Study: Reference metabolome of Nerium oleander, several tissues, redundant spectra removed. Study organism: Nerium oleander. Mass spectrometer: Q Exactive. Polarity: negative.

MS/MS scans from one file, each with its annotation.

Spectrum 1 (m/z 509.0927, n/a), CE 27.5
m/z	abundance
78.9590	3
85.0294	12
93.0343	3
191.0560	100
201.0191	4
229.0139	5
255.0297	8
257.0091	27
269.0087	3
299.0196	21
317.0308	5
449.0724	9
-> Fragments: 191.0560 C7H11O6-, 85.0294 C4H5O2-. C22H21O14-; most likely C22H22O14 as [M-H]-. No structure assigned. Estimated probability 0.84.

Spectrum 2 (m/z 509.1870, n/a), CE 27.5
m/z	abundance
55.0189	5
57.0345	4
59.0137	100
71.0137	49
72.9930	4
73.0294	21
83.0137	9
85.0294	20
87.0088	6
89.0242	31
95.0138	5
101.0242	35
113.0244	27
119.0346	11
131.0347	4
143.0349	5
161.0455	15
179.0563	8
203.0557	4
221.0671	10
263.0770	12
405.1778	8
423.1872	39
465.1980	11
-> Fragments: 423.1872 C18H31O11-, 71.0137 C3H3O2-, 59.0137 C2H3O2-. The ion is C21H33O14-. Estimated probability 1.00.

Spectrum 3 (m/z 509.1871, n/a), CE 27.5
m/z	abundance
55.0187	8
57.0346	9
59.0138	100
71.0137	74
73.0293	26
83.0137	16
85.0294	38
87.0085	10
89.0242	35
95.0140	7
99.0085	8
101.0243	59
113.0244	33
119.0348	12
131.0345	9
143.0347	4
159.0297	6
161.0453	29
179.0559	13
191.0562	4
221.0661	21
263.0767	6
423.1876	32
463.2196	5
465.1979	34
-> Assigned ions: 465.1979 C20H33O12-, 101.0243 C4H5O3-, 89.0242 C3H5O3-, 85.0294 C4H5O2-, 71.0137 C3H3O2-, 59.0138 C2H3O2-. The ion is C21H33O14-. Estimated probability 1.00.

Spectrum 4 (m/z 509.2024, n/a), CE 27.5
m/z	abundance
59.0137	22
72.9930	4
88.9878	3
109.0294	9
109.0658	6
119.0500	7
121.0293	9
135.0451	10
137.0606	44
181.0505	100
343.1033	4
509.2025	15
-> Peaks explained: 181.0505 C9H9O4-, 137.0606 C8H9O2-, 135.0451 C8H7O2-, 59.0137 C2H3O2-. C25H33O11-; most likely C25H34O11 as [M-H]-. No structure assigned. Estimated probability 0.97.

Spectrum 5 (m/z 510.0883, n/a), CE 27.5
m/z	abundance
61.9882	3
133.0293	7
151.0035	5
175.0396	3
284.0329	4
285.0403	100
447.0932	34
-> Formula only (level 4): C21H21NO14, [M-H]-.

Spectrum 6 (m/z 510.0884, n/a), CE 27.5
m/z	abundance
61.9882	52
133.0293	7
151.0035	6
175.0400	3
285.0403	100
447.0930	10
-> Fragments: 285.0403 C15H9O6-, 133.0293 C8H5O2-. Formula only (level 4): ion C21H20NO14-; adduct uncertain.

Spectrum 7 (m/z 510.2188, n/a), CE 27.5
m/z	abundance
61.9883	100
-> Level 4: C21H36NO13-.

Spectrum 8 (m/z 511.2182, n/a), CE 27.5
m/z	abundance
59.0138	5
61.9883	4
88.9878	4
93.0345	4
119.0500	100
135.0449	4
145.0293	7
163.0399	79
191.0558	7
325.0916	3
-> Fragment formulas: 163.0399 C9H7O3-, 145.0293 C9H5O2-, 119.0500 C8H7O-. C25H35O11-; most likely C25H36O11 as [M-H]-. No structure assigned. Estimated probability 0.97.

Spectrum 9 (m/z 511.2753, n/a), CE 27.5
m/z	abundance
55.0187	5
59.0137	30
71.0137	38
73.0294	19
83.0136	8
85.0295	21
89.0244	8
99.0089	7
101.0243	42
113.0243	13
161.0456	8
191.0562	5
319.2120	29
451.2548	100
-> Assigned ions: 101.0243 C4H5O3-, 71.0137 C3H3O2-, 59.0137 C2H3O2-. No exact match. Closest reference: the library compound, CC1OC(OCC2OC(OCC3CCC4CC3C4(C)C)C(O)C(O)C2O)C(O)C(O)C1O ([M+HCOO]- 507.2447), shifted by +4.0313 (+H4). So [M+HCOO]- of C22H42O10. Treat the relationship as a lead only.

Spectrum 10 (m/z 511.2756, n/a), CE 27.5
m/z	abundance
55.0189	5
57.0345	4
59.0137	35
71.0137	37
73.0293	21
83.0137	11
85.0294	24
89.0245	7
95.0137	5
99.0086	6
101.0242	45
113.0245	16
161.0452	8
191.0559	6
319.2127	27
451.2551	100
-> Main product ions: 101.0242 C4H5O3-, 71.0137 C3H3O2-, 59.0137 C2H3O2-. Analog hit: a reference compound | CC1OC(OCC2OC(OCC3CCC4CC3C4(C)C)C(O)C(O)C2O)C(O)C(O)C1O | [M+HCOO]- | delta +4.0313 | +H4. So [M+HCOO]- of C22H42O10. The link is tentative.

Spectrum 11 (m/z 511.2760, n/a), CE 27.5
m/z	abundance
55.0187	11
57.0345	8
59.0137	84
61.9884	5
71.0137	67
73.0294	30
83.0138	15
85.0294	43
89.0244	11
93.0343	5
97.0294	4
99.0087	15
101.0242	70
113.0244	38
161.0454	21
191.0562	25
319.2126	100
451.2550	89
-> Main product ions: 451.2550 C21H39O10-, 319.2126 C16H31O6-, 101.0242 C4H5O3-, 85.0294 C4H5O2-, 71.0137 C3H3O2-, 59.0137 C2H3O2-. The ion is C23H43O12-. Estimated probability 1.00.

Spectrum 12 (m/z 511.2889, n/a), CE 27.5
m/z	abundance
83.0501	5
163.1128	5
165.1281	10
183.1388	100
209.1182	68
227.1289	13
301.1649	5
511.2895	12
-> Peaks explained: 209.1182 C12H17O3-, 183.1388 C11H19O2-. C27H43O9-; most likely C27H44O9 as [M-H]-. No structure assigned. Class: Glycerolipids. Estimated probability 0.91.

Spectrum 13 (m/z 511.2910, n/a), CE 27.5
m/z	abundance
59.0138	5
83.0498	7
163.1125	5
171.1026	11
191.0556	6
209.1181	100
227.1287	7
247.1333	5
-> Fragments: 209.1181 C12H17O3-, 171.1026 C9H15O3-. C27H43O9-; most likely C27H44O9 as [M-H]-. No structure assigned. Class: Fatty Acyls. Estimated probability 0.92.

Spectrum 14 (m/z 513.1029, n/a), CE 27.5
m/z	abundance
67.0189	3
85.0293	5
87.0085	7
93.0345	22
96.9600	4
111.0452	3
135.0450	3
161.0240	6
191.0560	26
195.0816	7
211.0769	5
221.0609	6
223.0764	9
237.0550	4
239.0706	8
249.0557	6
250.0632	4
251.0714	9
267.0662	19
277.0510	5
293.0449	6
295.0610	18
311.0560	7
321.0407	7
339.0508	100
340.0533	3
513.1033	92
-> Peaks explained: 339.0508 C18H11O7-, 191.0560 C7H11O6-, 93.0345 C6H5O-. C25H21O12-; most likely C25H22O12 as [M-H]-. No structure assigned. Estimated probability 0.99.

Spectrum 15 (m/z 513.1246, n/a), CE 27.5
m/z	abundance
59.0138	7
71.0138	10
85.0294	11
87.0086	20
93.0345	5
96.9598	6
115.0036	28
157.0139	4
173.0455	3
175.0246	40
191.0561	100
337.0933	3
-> Fragment formulas: 191.0561 C7H11O6-, 175.0246 C6H7O6-, 115.0036 C4H3O4-. C22H25O14-; most likely C22H26O14 as [M-H]-. No structure assigned. Estimated probability 0.88.

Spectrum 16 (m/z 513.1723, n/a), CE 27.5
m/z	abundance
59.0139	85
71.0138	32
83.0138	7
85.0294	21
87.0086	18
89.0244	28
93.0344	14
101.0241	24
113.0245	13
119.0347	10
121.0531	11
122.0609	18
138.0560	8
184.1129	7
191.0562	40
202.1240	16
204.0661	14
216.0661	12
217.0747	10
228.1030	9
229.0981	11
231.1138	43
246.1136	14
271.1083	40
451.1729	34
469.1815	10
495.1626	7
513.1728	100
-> Fragment formulas: 231.1138 C13H15N2O2-, 59.0139 C2H3O2-. C22H29N2O12-; most likely C22H30N2O12 as [M-H]-. No structure assigned. Estimated probability 0.92.

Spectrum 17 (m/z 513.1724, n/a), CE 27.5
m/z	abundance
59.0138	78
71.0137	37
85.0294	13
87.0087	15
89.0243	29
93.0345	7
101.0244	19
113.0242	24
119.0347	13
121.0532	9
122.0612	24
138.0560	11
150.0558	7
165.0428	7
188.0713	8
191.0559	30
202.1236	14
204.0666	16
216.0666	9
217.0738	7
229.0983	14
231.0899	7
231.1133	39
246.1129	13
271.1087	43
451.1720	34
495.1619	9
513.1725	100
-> Fragments: 451.1720 C21H27N2O9-, 271.1087 C15H15N2O3-, 231.1133 C13H15N2O2-, 191.0559 C7H11O6-, 71.0137 C3H3O2-, 59.0138 C2H3O2-. C22H29N2O12-; most likely C22H30N2O12 as [M-H]-. No structure assigned. Estimated probability 0.92.

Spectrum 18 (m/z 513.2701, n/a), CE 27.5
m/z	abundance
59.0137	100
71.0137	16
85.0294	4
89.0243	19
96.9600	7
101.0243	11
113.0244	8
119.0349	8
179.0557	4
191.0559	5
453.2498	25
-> Main product ions: 453.2498 C24H37O8-, 59.0137 C2H3O2-. The ion is C26H41O10-. Estimated probability 0.95.

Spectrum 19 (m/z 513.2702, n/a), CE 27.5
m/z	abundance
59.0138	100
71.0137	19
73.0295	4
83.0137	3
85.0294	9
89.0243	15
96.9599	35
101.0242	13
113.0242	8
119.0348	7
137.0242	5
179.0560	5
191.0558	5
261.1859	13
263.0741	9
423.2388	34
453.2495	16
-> Fragments: 423.2388 C23H35O7-, 59.0138 C2H3O2-. The ion is C26H41O10-. Estimated probability 0.95.
Possible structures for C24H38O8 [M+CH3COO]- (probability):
CC(C=CC1(O)C(C)=CC(=O)CC1(C)C)=CCCC(C)OC1OC(CO)C(O)C(O)C1O 34%
other 66%

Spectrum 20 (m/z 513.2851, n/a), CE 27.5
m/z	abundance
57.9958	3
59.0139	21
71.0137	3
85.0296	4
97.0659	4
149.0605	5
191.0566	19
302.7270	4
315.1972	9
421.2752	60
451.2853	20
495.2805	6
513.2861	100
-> Assigned ions: 421.2752 C28H37O3-, 59.0139 C2H3O2-. C30H41O7-; most likely C30H42O7 as [M-H]-. No structure assigned. Estimated probability 0.99.
Possible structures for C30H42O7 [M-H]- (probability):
CC1(C2CCCCC2)CCC(O)C2(CO)C1C1CC(C)(C#CCCC(=O)O1)C2(O)CCC1=CC(=O)OC1 9%
CC(=CCCC(C)C1CC(=O)C2(C)C3=C(C(=O)CC12C)C1(C)CCC(O)C(C)(CO)C1CC3=O)C(=O)O (in silico) 4%
other 87%

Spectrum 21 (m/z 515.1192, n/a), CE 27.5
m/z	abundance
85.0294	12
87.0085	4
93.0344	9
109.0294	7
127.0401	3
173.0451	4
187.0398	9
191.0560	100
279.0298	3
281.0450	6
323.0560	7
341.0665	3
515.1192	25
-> Assigned ions: 191.0560 C7H11O6-, 187.0398 C11H7O3-, 93.0344 C6H5O-, 85.0294 C4H5O2-. C25H23O12-; most likely C25H24O12 as [M-H]-. No structure assigned. Estimated probability 0.97.

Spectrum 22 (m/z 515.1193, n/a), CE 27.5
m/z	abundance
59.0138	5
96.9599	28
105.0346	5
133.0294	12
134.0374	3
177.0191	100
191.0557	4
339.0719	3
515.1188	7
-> Peaks explained: 177.0191 C9H5O4-, 133.0294 C8H5O2-. C25H23O12-; most likely C25H24O12 as [M-H]-. No structure assigned. Class: Coumarins and derivatives. Estimated probability 0.97.
